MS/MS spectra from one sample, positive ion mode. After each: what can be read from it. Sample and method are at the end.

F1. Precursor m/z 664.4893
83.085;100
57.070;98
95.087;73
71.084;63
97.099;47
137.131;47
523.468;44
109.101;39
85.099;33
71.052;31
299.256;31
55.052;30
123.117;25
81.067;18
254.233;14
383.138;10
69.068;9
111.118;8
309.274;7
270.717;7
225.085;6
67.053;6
Assigned ions: 95.087 C7H11+, 83.085 C6H11+, 57.070 C4H9+. Fragments are those of a phosphatidylethanolamine. Mass fits PE 30:0, C35H70NO8P, as [M+H]+. RT 27.6 min.

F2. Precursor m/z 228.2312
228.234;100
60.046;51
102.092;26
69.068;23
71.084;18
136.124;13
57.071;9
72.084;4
Peaks explained: 102.092 C5H12NO+, 71.084 C5H11+, 69.068 C5H9+, 60.046 C2H6NO+. C14H30NO+; most likely C14H29NO as [M+H]+. No structure assigned. Estimated probability 0.94. RT 27.6 min.
Possible structures for C14H29NO [M+H]+ (probability): N-dodecylacetamide, CCCCCCCCCCCCNC(C)=O (0.07); Tetradecanamide, CCCCCCCCCCCCCC(N)=O (0.06); NN-Dimethyllauramide, CCCCCCCCCCCC(=O)N(C)C (0.03); something else (0.84)

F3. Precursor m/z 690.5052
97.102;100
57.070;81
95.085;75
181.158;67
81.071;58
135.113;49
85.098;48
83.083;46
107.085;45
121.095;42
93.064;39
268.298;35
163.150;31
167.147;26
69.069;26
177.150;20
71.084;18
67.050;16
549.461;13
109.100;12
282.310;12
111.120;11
Assigned ions: 97.102 C7H13+, 57.070 C4H9+. Ion formula C37H73NO8P+; adduct and structure open. Likely class: Glycerophospholipids. Estimated probability 0.96. RT 28.0 min.

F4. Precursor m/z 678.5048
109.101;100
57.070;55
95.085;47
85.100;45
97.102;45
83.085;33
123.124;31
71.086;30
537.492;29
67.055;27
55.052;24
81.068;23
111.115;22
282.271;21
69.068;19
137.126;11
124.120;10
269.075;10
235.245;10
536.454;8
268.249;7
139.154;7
Main product ions: 109.101 C8H13+, 95.085 C7H11+, 85.100 C6H13+, 57.070 C4H9+. Ion formula C36H73NO8P+; adduct and structure open. Likely class: Glycerophospholipids. Estimated probability 0.96. RT 28.0 min.

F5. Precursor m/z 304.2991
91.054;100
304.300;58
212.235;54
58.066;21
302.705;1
Fragment formulas: 212.235 C14H30N+, 91.054 C7H7+, 58.066 C3H8N+. [M]+ of C21H38N: Benzododecinium, CCCCCCCCCCCC[N+](C)(C)Cc1ccccc1, or an isomer much like it. Likely class: Benzene and substituted derivatives. Estimated probability 0.97. RT 28.1 min.
Possible structures for C21H38N [M]+ (probability): Benzododecinium, CCCCCCCCCCCC[N+](C)(C)Cc1ccccc1 (0.97); something else (0.03)

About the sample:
Organism or sample type: Streptomyces sp.
Acquired on: 6530A Q-TOF LC/MS
Preparation in this study: Bacterial extracts at 300 ng/uL, 2 uL injection, reverse phase C18 LC, positive electrospray ionization on an Agilent 6530A Q-TOF.
Study design: Extracts of environmental Streptomyces and Nocardia actinobacterial isolates from Mexico were profiled by LC-MS/MS for natural products discovery. The design is a survey of isolates without treatment groups.
Latitude and longitude as deposited: 26.59 N, 102.03 W
Title: Mexican Actinobacterial Isolates
